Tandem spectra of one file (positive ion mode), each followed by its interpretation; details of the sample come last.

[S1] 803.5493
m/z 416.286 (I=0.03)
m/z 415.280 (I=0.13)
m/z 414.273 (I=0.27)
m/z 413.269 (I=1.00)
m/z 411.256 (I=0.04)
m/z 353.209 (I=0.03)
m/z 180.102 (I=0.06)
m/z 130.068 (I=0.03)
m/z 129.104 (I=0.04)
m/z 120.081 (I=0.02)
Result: Ion formula C48H76NaO8+; adduct and structure open. Eluted at 456 s.
Annotated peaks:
  411.256 C26H35O4+

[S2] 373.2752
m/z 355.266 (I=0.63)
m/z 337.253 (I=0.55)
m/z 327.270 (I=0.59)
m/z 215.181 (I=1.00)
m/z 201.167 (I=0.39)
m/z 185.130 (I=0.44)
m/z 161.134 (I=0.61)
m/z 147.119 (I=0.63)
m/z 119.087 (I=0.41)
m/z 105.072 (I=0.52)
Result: Ion formula C24H37O3+; adduct and structure open. Eluted at 445 s.
Annotated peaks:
  119.087 C9H11+
  161.134 C12H17+
  215.181 C16H23+
  327.270 C23H35O+ (loss of CH2O2)
  337.253 C24H33O+ (loss of 2 H2O)
  355.266 C24H35O2+ (loss of H2O)

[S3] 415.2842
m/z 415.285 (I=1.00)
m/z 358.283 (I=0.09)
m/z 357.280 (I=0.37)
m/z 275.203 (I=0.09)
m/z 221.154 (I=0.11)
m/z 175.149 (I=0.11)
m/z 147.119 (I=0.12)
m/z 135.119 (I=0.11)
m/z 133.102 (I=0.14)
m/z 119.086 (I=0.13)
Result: C24H40O4, [M+Na]+: Deoxycholic acid or an isomer (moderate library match). CC(CCC(=O)O)C1CCC2C3CCC4CC(O)CCC4(C)C3CC(O)C12C The spectrum does not separate it from ChenoDeoxyCholic acid (CC(CCC(=O)O)C1CCC2C3C(O)CC4CC(O)CCC4(C)C3CCC12C). Eluted at 504 s.
Annotated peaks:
  119.086 C9H11+
  133.102 C10H13+
  175.149 C13H19+
  221.154 C14H21O2+
  275.203 C18H27O2+
  357.280 C24H37O2+ (loss of H3NaO2)
  415.285 C24H40NaO4+ (precursor)

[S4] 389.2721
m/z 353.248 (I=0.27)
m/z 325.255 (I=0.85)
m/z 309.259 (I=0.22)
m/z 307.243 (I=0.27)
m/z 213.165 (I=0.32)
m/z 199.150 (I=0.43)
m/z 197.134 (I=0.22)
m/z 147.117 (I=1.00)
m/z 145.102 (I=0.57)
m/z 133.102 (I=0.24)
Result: Ion formula C24H37O4+; adduct and structure open. Eluted at 484 s.
Annotated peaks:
  133.102 C10H13+
  145.102 C11H13+
  147.117 C11H15+
  197.134 C15H17+
  199.150 C15H19+
  213.165 C16H21+
  307.243 C23H31+ (loss of CH6O4)
  309.259 C23H33+ (loss of CH4O4)
  325.255 C23H33O+ (loss of CH2O2 + H2O)
  353.248 C24H33O2+ (loss of 2 H2O)

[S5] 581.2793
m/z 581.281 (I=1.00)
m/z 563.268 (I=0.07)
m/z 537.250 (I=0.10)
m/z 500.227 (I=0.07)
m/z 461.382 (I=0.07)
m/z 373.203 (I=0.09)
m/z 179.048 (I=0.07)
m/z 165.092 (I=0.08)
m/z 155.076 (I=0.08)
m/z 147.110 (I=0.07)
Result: C26H39ClFN8O4+ fits the precursor and fragments; [M+H]+ of C26H38ClFN8O4. Structure not assigned. Eluted at 538 s.
Annotated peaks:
  155.076 C5H13ClFN2+
  537.250 C24H35ClFN8O3+ (loss of C2H4O)
  563.268 C26H37ClFN8O3+ (loss of H2O)
  581.281 C26H39ClFN8O4+ (precursor)

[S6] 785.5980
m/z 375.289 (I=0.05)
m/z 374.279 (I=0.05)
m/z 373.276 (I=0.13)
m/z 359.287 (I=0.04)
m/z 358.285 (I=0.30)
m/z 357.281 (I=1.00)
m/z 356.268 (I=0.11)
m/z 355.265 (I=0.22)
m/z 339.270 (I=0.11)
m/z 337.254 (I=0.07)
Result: Ion formula C48H81O8+; adduct and structure open. Likely class: Steroids and steroid derivatives. Eluted at 507 s.
Annotated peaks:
  337.254 C24H33O+
  339.270 C24H35O+
  355.265 C24H35O2+
  357.281 C24H37O2+
  373.276 C24H37O3+
  375.289 C24H39O3+

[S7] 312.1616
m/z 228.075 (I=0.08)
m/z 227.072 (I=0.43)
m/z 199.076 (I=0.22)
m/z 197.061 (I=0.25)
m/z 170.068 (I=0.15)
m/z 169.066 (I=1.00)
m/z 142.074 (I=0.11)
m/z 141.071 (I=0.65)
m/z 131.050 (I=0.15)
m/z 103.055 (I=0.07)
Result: Ion formula C19H22NO3+; adduct and structure open. Eluted at 511 s.
Annotated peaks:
  103.055 C8H7+
  131.050 C9H7O+
  141.071 C11H9+
  169.066 C12H9O+
  197.061 C13H9O2+
  199.076 C13H11O2+
  227.072 C14H11O3+ (loss of C5H11N)

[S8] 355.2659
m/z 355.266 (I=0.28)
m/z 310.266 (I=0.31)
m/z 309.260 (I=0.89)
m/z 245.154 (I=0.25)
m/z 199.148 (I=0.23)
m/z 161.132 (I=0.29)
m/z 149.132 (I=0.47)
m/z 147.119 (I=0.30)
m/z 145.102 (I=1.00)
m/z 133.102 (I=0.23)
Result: Ion formula C24H35O2+; adduct and structure open. Likely class: Steroids and steroid derivatives. Possibly formed in the source. Eluted at 474 s.
Annotated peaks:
  133.102 C10H13+
  145.102 C11H13+
  147.119 C11H15+
  161.132 C12H17+
  199.148 C15H19+
  245.154 C16H21O2+
  309.260 C23H33+ (loss of CH2O2)
  355.266 C24H35O2+ (precursor)

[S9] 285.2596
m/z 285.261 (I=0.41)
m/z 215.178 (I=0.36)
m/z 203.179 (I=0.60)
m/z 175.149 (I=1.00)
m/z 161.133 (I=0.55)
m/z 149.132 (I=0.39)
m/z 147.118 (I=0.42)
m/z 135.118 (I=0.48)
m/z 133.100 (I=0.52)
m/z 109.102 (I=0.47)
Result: Ion formula C21H33+; adduct and structure open. Eluted at 517 s.
Candidates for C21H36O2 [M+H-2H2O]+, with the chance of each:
  pregnanediol, CC(O)C1CCC2C3CCC4CC(O)CCC4(C)C3CCC12C (0.48)
  not listed (0.52)
Annotated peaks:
  109.102 C8H13+
  135.118 C10H15+
  147.118 C11H15+
  149.132 C11H17+
  161.133 C12H17+
  175.149 C13H19+
  203.179 C15H23+ (loss of C6H10)
  285.261 C21H33+ (precursor)

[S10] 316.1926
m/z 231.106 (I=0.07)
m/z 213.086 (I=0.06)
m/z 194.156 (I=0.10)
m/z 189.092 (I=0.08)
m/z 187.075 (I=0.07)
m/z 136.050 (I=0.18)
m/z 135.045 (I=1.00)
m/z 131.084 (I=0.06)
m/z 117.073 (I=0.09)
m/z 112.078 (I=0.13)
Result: Ion formula C19H26NO3+; adduct and structure open. Eluted at 523 s.
Annotated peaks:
  135.045 C8H7O2+
  189.092 C12H13O2+

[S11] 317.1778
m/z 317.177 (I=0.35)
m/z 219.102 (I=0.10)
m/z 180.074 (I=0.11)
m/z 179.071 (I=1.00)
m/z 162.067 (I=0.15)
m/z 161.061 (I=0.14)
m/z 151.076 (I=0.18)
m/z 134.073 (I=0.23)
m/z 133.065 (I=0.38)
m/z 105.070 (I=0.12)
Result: C19H25O4+; most likely C19H24O4 as [M+H]+. No structure assigned. Eluted at 465 s.
Annotated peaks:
  105.070 C8H9+
  133.065 C9H9O+
  134.073 C9H10O+•
  151.076 C9H11O2+
  161.061 C10H9O2+
  162.067 C10H10O2+•
  179.071 C10H11O3+
  219.102 C13H15O3+ (loss of C6H10O)
  317.177 C19H25O4+ (precursor)

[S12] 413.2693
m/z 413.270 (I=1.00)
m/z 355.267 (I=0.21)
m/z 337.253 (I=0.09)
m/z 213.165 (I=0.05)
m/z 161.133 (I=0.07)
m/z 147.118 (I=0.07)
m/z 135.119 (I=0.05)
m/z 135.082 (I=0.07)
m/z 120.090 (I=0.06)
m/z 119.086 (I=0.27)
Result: C24H38NaO4+; most likely C24H38O4 as [M+Na]+. No structure assigned. Eluted at 508 s.
Candidates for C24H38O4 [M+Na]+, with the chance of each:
  12-Ketolithocholic acid, CC(CCC(=O)O)C1CCC2C3CCC4CC(O)CCC4(C)C3CC(=O)C12C (0.16)
  7alpha-hydroxy-3-oxo-5beta-cholan-24-oate, CC(CCC(=O)O)C1CCC2C3C(O)CC4CC(=O)CCC4(C)C3CCC12C (0.08)
  7alpha,12alpha-Dihydroxy-5beta-chol-2-en-24-oic Acid, CC(CCC(=O)O)C1CCC2C3C(O)CC4CC=CCC4(C)C3CC(O)C12C (0.05)
  not listed (0.71)
Annotated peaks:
  119.086 C9H11+
  135.082 C9H11O+
  147.118 C11H15+
  161.133 C12H17+
  213.165 C16H21+
  413.270 C24H38NaO4+ (precursor)

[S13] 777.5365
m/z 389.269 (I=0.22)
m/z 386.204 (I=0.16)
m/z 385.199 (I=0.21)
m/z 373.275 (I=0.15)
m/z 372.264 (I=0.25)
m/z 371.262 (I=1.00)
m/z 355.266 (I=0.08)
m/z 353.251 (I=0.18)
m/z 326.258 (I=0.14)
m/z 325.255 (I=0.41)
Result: Ion formula C48H73O8+; adduct and structure open. Likely class: Steroids and steroid derivatives. Eluted at 483 s.
Annotated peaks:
  325.255 C23H33O+
  355.266 C24H35O2+
  371.262 C24H35O3+
  373.275 C24H37O3+
  386.204 C30H26+•
  389.269 C24H37O4+

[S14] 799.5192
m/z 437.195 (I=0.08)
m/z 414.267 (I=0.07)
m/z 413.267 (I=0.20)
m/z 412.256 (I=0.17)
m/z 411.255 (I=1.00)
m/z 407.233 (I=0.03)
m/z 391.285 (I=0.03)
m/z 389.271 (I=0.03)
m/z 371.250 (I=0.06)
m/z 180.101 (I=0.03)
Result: Ion formula C48H72NaO8+; adduct and structure open. Likely class: Steroids and steroid derivatives. Eluted at 484 s.
Annotated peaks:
  413.267 C24H38NaO4+

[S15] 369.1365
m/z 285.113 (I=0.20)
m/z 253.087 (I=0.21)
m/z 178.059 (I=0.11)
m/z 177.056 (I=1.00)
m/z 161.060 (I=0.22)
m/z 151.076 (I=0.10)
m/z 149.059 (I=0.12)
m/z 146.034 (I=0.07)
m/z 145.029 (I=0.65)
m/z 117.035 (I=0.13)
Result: curcumin, C21H20O6, [M+H]+, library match (level 2). SMILES c1(O)ccc(C=CC(=O)CC(=O)C=Cc2ccc(O)c(OC)c2)cc1OC Could also be COc1ccc(C=CC(=O)CC(=O)C=Cc2cccc(O)c2OC)cc1O. Eluted at 477 s.
Annotated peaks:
  117.035 C8H5O+
  145.029 C9H5O2+
  151.076 C9H11O2+
  161.060 C10H9O2+
  177.056 C10H9O3+
  253.087 C16H13O3+
  285.113 C17H17O4+ (loss of C4H4O2)

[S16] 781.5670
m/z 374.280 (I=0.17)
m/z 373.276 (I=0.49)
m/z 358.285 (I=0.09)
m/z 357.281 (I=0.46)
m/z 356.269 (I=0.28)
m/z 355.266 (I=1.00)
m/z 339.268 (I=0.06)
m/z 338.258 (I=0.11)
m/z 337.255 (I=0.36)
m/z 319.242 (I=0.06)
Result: Ion formula C48H77O8+; adduct and structure open. Eluted at 510 s.
Annotated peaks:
  319.242 C24H31+
  337.255 C24H33O+
  339.268 C24H35O+
  355.266 C24H35O2+
  357.281 C24H37O2+
  373.276 C24H37O3+

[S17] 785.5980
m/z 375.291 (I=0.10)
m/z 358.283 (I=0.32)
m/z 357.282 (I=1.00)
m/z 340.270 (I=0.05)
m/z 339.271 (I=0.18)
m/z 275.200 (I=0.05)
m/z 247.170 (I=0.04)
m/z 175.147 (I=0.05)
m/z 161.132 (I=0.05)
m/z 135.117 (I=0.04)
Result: Ion formula C48H81O8+; adduct and structure open. Likely class: Steroids and steroid derivatives. Eluted at 470 s.
Candidates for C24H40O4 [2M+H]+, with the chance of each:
  ChenoDeoxyCholic acid, CC(CCC(=O)O)C1CCC2C3C(O)CC4CC(O)CCC4(C)C3CCC12C (0.30)
  Hyodeoxycholic acid, CC(CCC(=O)O)C1CCC2C3CC(O)C4CC(O)CCC4(C)C3CCC12C (0.06)
  not listed (0.64)
Annotated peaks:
  161.132 C12H17+
  247.170 C16H23O2+
  275.200 C18H27O2+
  339.271 C24H35O+
  357.282 C24H37O2+
  375.291 C24H39O3+

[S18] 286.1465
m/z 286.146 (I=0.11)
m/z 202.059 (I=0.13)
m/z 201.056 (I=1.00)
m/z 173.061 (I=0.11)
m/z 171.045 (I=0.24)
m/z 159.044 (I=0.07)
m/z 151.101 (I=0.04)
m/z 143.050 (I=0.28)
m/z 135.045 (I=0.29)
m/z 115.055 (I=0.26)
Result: Level 2: Piperine | C17H19NO3 | [M+H]+ | C1CCCCN1C(=O)C=CC=Cc1ccc2c(c1)OCO2 A positional isomer or stereoisomer could give the same spectrum. Eluted at 458 s.
Annotated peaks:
  115.055 C9H7+
  135.045 C8H7O2+
  143.050 C10H7O+
  159.044 C10H7O2+
  171.045 C11H7O2+
  173.061 C11H9O2+ from *C=CC=Cc1ccc2c(c1)OCO2
  201.056 C12H9O3+ from *C(=O)C=CC=Cc1ccc2c(c1)OCO2
  286.146 C17H20NO3+ (precursor)

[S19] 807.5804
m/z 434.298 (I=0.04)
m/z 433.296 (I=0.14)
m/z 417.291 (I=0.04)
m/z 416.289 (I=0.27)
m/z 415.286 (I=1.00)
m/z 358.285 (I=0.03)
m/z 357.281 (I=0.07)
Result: Ion formula C48H80NaO8+; adduct and structure open. Eluted at 505 s.
Annotated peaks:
  357.281 C24H37O2+

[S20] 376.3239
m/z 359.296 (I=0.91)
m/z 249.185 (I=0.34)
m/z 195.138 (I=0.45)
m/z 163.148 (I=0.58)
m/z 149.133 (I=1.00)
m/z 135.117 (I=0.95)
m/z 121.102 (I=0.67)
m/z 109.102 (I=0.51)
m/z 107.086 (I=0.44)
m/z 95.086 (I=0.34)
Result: Ion formula C24H42NO2+; adduct and structure open. Eluted at 431 s.
Annotated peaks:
  95.086 C7H11+
  107.086 C8H11+
  109.102 C8H13+
  121.102 C9H13+
  135.117 C10H15+
  149.133 C11H17+
  163.148 C12H19+
  195.138 C12H19O2+
  249.185 C16H25O2+
  359.296 C24H39O2+ (loss of NH3)

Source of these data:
Species: Homo sapiens
MS platform: maXis
Study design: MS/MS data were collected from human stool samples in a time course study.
Material: stool
Method: maXis instrument, MS/MS
Data set: Human Stool Study from Human Stool
Tags: Human, Time Course, Stool
